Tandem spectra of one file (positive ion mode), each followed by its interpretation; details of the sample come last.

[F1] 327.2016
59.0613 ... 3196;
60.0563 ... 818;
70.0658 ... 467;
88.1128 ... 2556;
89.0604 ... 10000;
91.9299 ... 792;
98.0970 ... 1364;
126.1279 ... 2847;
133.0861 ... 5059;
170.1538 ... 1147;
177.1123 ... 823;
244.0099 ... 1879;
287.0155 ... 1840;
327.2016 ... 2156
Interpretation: Fragments: 133.0861 C6H13O3+, 89.0604 C4H9O2+. C14H30O8, seen as [M+H]+; assigned to heptaethylene glycol, OCCOCCOCCOCCOCCOCCOCCO. RT 105 s.
Ranked candidates for C14H30O8 [M+H]+: heptaethylene glycol, OCCOCCOCCOCCOCCOCCOCCO: 1.00 | not listed: 0.00

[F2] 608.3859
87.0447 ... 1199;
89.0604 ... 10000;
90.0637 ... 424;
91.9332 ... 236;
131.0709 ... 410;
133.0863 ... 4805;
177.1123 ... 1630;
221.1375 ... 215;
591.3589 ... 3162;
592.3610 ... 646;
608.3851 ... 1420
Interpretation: Assigned ions: 177.1123 C8H17O4+, 133.0863 C6H13O3+, 89.0604 C4H9O2+. C26H54O14, [M+NH4]+: HO-PEG13-OH or an isomer (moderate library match). O(CCOCCOCCOCCO)CCOCCOCCOCCOCCOCCOCCOCCOCCO. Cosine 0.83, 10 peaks. RT 101 s.

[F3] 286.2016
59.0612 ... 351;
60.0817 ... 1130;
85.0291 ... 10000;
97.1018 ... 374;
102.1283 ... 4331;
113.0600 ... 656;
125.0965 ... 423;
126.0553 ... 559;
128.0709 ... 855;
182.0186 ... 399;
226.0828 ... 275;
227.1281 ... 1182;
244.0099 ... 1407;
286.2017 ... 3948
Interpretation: Fragment formulas: 102.1283 C6H16N+, 85.0291 C4H5O2+. Fragments are those of a acylcarnitine. Mass fits CAR 8:1, C15H27NO4, as [M+H]+. RT 103 s.

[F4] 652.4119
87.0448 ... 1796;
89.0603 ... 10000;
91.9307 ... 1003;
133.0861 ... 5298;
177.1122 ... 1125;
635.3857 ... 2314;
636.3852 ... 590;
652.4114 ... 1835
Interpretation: The precursor loses H3N (ammonia) to 635.3857. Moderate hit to HO-PEG14-OH, OCCOCCOCCOCCOCCOCCOCCOCCOCCOCCOCCOCCOCCOCCO; C28H58O15 as [M+NH4]+. The formula is firmer than the structure. RT 102 s.

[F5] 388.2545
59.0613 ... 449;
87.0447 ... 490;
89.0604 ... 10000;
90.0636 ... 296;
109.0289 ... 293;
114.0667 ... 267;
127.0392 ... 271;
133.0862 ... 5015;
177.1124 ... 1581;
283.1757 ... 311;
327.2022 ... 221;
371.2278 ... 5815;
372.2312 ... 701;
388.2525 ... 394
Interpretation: Fragment formulas: 371.2278 C16H35O9+, 89.0604 C4H9O2+. C16H34O9, seen as [M+NH4]+; assigned to Octaethylene glycol, OCCOCCOCCOCCOCCOCCOCCOCCO. Class: Organooxygen compounds. RT 103 s.
Ranked candidates for C16H34O9 [M+NH4]+: Octaethylene glycol, OCCOCCOCCOCCOCCOCCOCCOCCO: 0.91 | not listed: 0.09

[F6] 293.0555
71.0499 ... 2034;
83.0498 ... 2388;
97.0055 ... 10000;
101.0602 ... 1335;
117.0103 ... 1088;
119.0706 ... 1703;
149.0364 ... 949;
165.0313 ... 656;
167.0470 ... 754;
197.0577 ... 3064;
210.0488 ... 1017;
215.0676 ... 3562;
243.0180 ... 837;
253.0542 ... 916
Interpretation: Peaks explained: 197.0577 C6H14O5P+, 97.0055 CH6O3P+, 83.0498 C5H7O+. Likely formula C7H18O8P2 ([M+H]+, ion C7H19O8P2+). Class: Organic phosphonic acids and derivatives. RT 99 s.
Ranked candidates for C7H18O8P2 [M+H]+: CP(=O)(O)OCC(CO)(CO)COP(C)(=O)O: 0.46 | not listed: 0.54

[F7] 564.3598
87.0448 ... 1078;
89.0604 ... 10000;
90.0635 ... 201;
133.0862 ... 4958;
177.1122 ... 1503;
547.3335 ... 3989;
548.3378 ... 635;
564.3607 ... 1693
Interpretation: The precursor loses H3N (ammonia) to 547.3335. Neutral formula C24H50O13 ([M+NH4]+); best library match dodecaethylene glycol, SMILES OCCOCCOCCOCCOCCOCCOCCOCCOCCOCCOCCOCCO. RT 99 s.

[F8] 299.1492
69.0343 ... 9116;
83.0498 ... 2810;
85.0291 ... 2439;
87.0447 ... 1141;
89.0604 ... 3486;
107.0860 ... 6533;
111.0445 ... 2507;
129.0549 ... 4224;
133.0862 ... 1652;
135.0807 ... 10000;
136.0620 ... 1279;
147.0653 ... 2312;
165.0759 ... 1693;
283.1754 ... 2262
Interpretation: Fragment formulas: 135.0807 C9H11O+, 69.0343 C4H5O+. Likely formula C15H22O6 ([M+H]+, ion C15H23O6+). RT 100 s.
Ranked candidates for C15H22O6 [M+H]+: Cc1ccc(C2OCC(O)C(C(O)C(O)CO)O2)cc1C: 0.14 | Cc1ccc(C2OC(CO)C(O)C(C(O)CO)O2)cc1C: 0.11 | Cc1ccc(C2OCC(O)C(C(O)C(O)CO)O2)c(C)c1: 0.05 | not listed: 0.70

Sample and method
Species: Homo sapiens
MS platform: Q-Exactive
Preparation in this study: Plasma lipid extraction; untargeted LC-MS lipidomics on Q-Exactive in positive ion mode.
Clinical group: early-stage lung cancer
Material: plasma
Method: positive mode LC-MS, Q-Exactive
Title: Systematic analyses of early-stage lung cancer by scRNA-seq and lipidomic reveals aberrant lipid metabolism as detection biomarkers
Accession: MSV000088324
